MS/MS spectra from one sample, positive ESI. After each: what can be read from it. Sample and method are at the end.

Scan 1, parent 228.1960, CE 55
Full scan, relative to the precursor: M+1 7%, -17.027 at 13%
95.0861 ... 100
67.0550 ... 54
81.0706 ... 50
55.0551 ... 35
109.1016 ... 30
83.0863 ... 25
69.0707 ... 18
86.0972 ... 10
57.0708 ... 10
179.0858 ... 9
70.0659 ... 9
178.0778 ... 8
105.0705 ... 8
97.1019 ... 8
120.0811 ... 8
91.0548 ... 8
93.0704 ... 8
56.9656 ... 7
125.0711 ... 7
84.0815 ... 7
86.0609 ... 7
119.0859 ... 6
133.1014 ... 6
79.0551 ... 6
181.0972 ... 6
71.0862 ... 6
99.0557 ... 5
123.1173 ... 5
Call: The ion is C13H26NO2+. It comes off at 458 s.
Ranked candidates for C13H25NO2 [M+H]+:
13-aminotridec-8-enoic acid, NCCCCC=CCCCCCCC(=O)O: 0.12
12-oxotridecanamide, CC(=O)CCCCCCCCCCC(N)=O: 0.12
something else: 0.76
Assigned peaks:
55.0551 = C4H7+
57.0708 = C4H9+
67.0550 = C5H7+
69.0707 = C5H9+
70.0659 = C4H8N+
71.0862 = C5H11+
79.0551 = C6H7+
81.0706 = C6H9+
83.0863 = C6H11+
84.0815 = C5H10N+
86.0609 = C4H8NO+
86.0972 = C5H12N+
91.0548 = C7H7+
93.0704 = C7H9+
95.0861 = C7H11+
97.1019 = C7H13+
105.0705 = C8H9+
109.1016 = C8H13+
119.0859 = C9H11+
120.0811 = C8H10N+
123.1173 = C9H15+
133.1014 = C10H13+ (C3H13NO2 lost)

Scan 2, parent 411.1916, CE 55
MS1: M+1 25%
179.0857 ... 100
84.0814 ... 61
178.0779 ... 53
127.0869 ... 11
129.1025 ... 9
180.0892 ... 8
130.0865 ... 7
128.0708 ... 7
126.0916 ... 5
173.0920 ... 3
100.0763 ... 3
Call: Likely formula C23H26N2O5 ([M+H]+, ion C23H27N2O5+). Likely class: Fluorenes. It comes off at 459 s.
Ranked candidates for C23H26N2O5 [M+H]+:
CC(=O)NCCCCC(NC(=O)OCC1c2ccccc2-c2ccccc21)C(=O)O: 0.26
CC(=O)NC(CCCCNC(=O)OCC1c2ccccc2-c2ccccc21)C(=O)O (in silico): 0.09
something else: 0.65
Assigned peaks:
84.0814 = C5H10N+
126.0916 = C7H12NO+
127.0869 = C6H11N2O+
128.0708 = C6H10NO2+
129.1025 = C6H13N2O+
130.0865 = C6H12NO2+
178.0779 = C14H10+•
179.0857 = C14H11+

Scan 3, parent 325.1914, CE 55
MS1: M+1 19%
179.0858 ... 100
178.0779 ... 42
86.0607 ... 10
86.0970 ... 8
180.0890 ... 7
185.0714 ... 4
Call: The ion is C20H25N2O2+. Likely class: Fluorenes. It comes off at 460 s.
Assigned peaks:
86.0607 = C4H8NO+
86.0970 = C5H12N+
178.0779 = C14H10+•
179.0858 = C14H11+
185.0714 = C11H9N2O+

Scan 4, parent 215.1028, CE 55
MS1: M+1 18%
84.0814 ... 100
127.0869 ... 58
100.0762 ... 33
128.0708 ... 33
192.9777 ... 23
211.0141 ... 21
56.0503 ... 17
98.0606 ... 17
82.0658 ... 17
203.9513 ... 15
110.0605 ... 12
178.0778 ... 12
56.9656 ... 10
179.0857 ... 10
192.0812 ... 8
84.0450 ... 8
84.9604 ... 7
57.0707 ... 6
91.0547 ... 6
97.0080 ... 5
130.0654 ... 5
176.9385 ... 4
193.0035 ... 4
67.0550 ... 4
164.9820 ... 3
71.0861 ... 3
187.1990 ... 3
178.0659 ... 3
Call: The ion is C9H15N2O4+. Likely class: Carboxylic acids and derivatives. It comes off at 460 s.
Assigned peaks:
56.0503 = C3H6N+
57.0707 = C4H9+
82.0658 = C5H8N+
84.0450 = C4H6NO+
84.0814 = C5H10N+
91.0547 = C7H7+
98.0606 = C5H8NO+
100.0762 = C5H10NO+
110.0605 = C6H8NO+
127.0869 = C6H11N2O+ (C3H4O3 lost)
128.0708 = C6H10NO2+ (C3H5NO2 lost)

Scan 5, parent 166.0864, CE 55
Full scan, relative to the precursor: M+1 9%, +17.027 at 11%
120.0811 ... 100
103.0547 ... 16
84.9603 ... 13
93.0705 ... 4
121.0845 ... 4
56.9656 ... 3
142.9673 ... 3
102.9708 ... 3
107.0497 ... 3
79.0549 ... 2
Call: Phenylalanine, C9H11NO2, [M+H]+, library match (level 2). SMILES NC(Cc1ccccc1)C(=O)O. Belongs to Organic acids and derivatives > Carboxylic acids and derivatives. It comes off at 461 s.
Assigned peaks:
79.0549 = C6H7+ (C3H5NO2 lost)
93.0705 = C7H9+ (C2H3NO2 lost)
103.0547 = C8H7+ (CH5NO2 lost)
107.0497 = C7H7O+ (C2H5NO lost)
120.0811 = C8H10N+ (CH2O2 lost)

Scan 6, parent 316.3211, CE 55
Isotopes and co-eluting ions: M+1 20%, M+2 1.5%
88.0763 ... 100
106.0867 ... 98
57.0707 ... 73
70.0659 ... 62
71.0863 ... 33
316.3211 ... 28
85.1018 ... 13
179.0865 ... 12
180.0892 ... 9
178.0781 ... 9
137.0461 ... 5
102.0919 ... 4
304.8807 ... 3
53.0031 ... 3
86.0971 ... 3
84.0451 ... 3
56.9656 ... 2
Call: The ion is C19H42NO2+. It comes off at 461 s.
Assigned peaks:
57.0707 = C4H9+
71.0863 = C5H11+
85.1018 = C6H13+
316.3211 = precursor

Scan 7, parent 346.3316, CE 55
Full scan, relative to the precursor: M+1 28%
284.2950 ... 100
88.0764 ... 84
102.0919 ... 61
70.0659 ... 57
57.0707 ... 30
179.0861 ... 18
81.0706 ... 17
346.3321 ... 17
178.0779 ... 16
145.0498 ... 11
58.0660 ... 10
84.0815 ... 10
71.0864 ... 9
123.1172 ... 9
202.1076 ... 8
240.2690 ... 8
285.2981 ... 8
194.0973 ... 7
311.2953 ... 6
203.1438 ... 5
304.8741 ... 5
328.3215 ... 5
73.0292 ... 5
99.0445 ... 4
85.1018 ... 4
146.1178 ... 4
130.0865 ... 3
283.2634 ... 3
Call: The ion is C20H44NO3+. It comes off at 463 s.
Ranked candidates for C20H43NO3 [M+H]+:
2-[2-(2-hydroxyethoxy)ethyl-tetradecylamino]ethanol, CCCCCCCCCCCCCCN(CCO)CCOCCO: 0.53
something else: 0.47
Assigned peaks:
57.0707 = C4H9+
58.0660 = C3H8N+
70.0659 = C4H8N+
71.0864 = C5H11+
73.0292 = C3H5O2+
81.0706 = C6H9+
84.0815 = C5H10N+
85.1018 = C6H13+
88.0764 = C4H10NO+
99.0445 = C5H7O2+
102.0919 = C5H12NO+
123.1172 = C9H15+
146.1178 = C7H16NO2+
240.2690 = C16H34N+
284.2950 = C18H38NO+ (C2H6O2 lost)
311.2953 = C20H39O2+ (H2O + NH3 lost)
328.3215 = C20H42NO2+ (H2O lost)
346.3321 = precursor

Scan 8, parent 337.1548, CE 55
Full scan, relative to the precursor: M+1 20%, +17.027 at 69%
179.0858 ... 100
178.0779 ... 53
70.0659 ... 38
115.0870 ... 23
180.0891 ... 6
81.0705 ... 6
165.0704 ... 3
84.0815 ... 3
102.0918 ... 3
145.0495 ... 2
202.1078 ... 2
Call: Likely formula C20H20N2O3 ([M+H]+, ion C20H21N2O3+). Likely class: Fluorenes. It comes off at 465 s.
Ranked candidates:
O=C(NC1CCCNC1=O)OCC1c2ccccc2-c2ccccc21 as [M+H]+ (in silico): 0.16
NCCCC(NC(=O)OCC1c2ccccc2-c2ccccc21)C(=O)O as [M+H-H2O]+: 0.12
something else: 0.72
Assigned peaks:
70.0659 = C4H8N+
81.0705 = C6H9+
115.0870 = C5H11N2O+
178.0779 = C14H10+•
179.0858 = C14H11+

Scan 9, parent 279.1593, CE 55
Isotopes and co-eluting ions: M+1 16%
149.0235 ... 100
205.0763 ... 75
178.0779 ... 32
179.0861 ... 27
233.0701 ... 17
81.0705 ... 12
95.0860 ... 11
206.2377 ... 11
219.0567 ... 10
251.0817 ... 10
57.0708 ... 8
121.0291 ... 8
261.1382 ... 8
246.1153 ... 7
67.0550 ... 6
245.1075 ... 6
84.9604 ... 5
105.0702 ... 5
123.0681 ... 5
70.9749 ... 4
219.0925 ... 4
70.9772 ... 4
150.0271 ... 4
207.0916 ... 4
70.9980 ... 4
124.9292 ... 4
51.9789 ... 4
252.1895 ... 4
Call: The ion is C16H23O4+. Likely class: Benzene and substituted derivatives. It comes off at 465 s.
Ranked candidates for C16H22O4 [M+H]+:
Dibutyl phthalate, CCCCOC(=O)c1ccccc1C(=O)OCCCC: 0.26
Diisobutyl phthalate, CC(C)COC(=O)c1ccccc1C(=O)OCC(C)C: 0.10
2-Methyl butyl propyl phthalate, CCCOC(=O)c1ccccc1C(=O)OCC(C)CC: 0.07
Octyl hydrogen phthalate, CCCCCCCCOC(=O)c1ccccc1C(=O)O: 0.06
something else: 0.51
Assigned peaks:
57.0708 = C4H9+
67.0550 = C5H7+
81.0705 = C6H9+
95.0860 = C7H11+
105.0702 = C8H9+
121.0291 = C7H5O2+
149.0235 = C8H5O3+
178.0779 = C14H10+•
179.0861 = C14H11+

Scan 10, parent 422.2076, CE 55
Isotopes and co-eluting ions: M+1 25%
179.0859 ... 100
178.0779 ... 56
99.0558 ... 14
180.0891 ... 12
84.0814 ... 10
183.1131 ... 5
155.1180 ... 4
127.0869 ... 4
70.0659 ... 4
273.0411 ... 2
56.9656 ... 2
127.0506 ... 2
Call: Ion formula probably C24H28N3O4+. This ion alone may not settle the call. It comes off at 465 s.
Assigned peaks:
84.0814 = C5H10N+
99.0558 = C4H7N2O+
155.1180 = C8H15N2O+
178.0779 = C14H10+•
179.0859 = C14H11+
183.1131 = C9H15N2O2+

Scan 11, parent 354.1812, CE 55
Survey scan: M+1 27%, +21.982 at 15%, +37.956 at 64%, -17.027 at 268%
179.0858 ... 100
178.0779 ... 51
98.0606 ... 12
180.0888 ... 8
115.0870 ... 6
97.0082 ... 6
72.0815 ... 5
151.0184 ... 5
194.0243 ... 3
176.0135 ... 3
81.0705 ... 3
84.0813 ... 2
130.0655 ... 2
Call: Ion formula probably C20H24N3O3+. It comes off at 466 s.
Ranked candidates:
9H-fluoren-9-ylmethyl N-(4-isocyanatobutyl)carbamate, O=C=NCCCCNC(=O)OCC1c2ccccc2-c2ccccc21 as [M+NH4]+: 0.12
NC(=O)NCCCCNC(=O)OCC1c2ccccc2-c2ccccc21 as [M+H]+ (in silico): 0.07
something else: 0.81
Assigned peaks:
72.0815 = C4H10N+
98.0606 = C5H8NO+
115.0870 = C5H11N2O+
178.0779 = C14H10+•
179.0858 = C14H11+

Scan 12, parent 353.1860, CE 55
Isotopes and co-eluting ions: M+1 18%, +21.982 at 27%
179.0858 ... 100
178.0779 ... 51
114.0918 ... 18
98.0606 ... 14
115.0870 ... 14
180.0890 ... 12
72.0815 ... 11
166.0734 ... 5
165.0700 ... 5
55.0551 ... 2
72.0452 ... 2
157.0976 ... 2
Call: Likely formula C21H24N2O3 ([M+H]+, ion C21H25N2O3+). Likely class: Fluorenes. It comes off at 468 s.
Ranked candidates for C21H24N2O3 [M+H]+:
CC(=O)NCCCCNC(=O)OCC1c2ccccc2-c2ccccc21 (in silico): 0.22
something else: 0.78
Assigned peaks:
72.0815 = C4H10N+
98.0606 = C5H8NO+
114.0918 = C6H12NO+
115.0870 = C5H11N2O+
165.0700 = C13H9+
178.0779 = C14H10+•
179.0858 = C14H11+

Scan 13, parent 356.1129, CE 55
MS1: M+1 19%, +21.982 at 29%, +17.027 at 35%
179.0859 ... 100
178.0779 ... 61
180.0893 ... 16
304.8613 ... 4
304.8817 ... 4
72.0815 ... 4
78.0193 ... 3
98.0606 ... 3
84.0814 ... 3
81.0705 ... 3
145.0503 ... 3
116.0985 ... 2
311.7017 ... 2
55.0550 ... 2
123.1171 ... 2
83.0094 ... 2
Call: Ion formula probably C19H18NO6+. Likely class: Fluorenes. It comes off at 469 s.
Assigned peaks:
178.0779 = C14H10+•
179.0859 = C14H11+

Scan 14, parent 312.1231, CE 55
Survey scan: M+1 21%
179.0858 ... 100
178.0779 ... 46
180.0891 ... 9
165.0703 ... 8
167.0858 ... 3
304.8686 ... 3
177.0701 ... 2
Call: The ion is C18H18NO4+. It comes off at 472 s.
Assigned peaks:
165.0703 = C13H9+
178.0779 = C14H10+•
179.0858 = C14H11+

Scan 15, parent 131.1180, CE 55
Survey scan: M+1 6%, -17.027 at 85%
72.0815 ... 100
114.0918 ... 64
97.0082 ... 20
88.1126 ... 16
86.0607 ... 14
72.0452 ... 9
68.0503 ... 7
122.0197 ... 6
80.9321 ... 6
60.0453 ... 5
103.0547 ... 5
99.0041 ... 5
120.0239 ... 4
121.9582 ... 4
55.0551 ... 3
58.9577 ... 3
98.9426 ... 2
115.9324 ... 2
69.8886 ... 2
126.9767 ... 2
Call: Best structure, with high confidence: N-acetylputrescine, CC(=O)NCCCCN (C6H14N2O, [M+H]+). Likely class: Carboximidic acids and derivatives. It comes off at 473 s.
Ranked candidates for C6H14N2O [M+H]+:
N-acetylputrescine, CC(=O)NCCCCN: 0.95
something else: 0.05
Assigned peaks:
60.0453 = C2H6NO+ (C4H9N lost)
68.0503 = C4H6N+ (C2H9NO lost)
72.0452 = C3H6NO+ (C3H9N lost)
72.0815 = C4H10N+ (piece *CCCCN)
86.0607 = C4H8NO+ (C2H7N lost)
88.1126 = C5H14N+ (HNCO lost)
114.0918 = C6H12NO+ (NH3 lost)

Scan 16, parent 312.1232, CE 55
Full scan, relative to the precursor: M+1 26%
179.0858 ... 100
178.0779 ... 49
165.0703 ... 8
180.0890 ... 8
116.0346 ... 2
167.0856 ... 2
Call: The ion is C18H18NO4+. It comes off at 482 s.
Assigned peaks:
165.0703 = C13H9+
178.0779 = C14H10+•
179.0858 = C14H11+

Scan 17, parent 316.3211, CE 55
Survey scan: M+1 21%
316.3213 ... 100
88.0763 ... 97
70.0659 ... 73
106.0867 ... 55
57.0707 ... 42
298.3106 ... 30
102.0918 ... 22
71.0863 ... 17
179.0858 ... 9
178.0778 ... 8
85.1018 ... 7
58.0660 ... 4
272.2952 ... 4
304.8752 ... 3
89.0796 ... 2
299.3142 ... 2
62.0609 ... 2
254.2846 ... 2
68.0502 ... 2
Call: The ion is C19H42NO2+. It comes off at 482 s.
Assigned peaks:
57.0707 = C4H9+
71.0863 = C5H11+
85.1018 = C6H13+
316.3213 = precursor

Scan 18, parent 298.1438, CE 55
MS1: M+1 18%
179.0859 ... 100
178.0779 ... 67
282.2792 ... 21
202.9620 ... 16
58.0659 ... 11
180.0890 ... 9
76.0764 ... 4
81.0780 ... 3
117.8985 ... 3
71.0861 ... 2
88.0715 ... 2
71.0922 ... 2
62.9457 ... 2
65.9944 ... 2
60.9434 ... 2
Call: The ion is C18H20NO3+. Likely class: Fluorenes. It comes off at 485 s.
Ranked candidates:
9H-fluoren-9-ylmethyl N-(1-hydroxypropan-2-yl)carbamate, CC(CO)NC(=O)OCC1c2ccccc2-c2ccccc21 as [M+H]+: 0.13
9H-fluoren-9-ylmethyl prop-2-enyl carbonate, C=CCOC(=O)OCC1c2ccccc2-c2ccccc21 as [M+NH4]+: 0.08
something else: 0.79
Assigned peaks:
58.0659 = C3H8N+
178.0779 = C14H10+•
179.0859 = C14H11+

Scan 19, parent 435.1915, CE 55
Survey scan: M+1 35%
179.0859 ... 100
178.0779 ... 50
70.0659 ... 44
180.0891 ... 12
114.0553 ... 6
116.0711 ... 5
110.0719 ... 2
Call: The ion is C25H27N2O5+. Likely class: Fluorenes. It comes off at 485 s.
Assigned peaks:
70.0659 = C4H8N+
114.0553 = C5H8NO2+
116.0711 = C5H10NO2+
178.0779 = C14H10+•
179.0859 = C14H11+

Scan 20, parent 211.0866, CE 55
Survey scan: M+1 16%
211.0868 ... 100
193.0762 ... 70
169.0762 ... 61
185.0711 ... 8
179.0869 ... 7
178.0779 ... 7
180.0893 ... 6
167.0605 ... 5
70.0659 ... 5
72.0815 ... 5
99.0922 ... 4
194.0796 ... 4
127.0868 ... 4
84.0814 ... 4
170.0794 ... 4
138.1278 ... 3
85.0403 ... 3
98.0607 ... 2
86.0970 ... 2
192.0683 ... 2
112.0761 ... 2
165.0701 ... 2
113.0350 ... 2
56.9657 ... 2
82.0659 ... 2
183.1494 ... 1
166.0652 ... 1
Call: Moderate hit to 1-acetyl beta carboline, CC(=O)c1nccc2c1[nH]c1ccccc12; C13H10N2O as [M+H]+. The formula is firmer than the structure. Class: Alkaloids and derivatives / Harmala alkaloids. It comes off at 485 s.
Assigned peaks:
166.0652 = C12H8N+ (CH3NO lost)
167.0605 = C11H7N2+ (C2H4O lost)
169.0762 = C11H9N2+ (C2H2O lost)
185.0711 = C11H9N2O+ (C2H2 lost)
193.0762 = C13H9N2+ (H2O lost)
211.0868 = precursor

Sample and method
Species: Bacteroides thetaiotaomicron
Instrument: Thermo Q-Exactive HF
Strain: ATCC 29148
Method: Fmoc-derivatization-LC-HRMS
Treatment: 13C-labelled inulin tracer
Material: microbial cells
Time: 24 h
Sample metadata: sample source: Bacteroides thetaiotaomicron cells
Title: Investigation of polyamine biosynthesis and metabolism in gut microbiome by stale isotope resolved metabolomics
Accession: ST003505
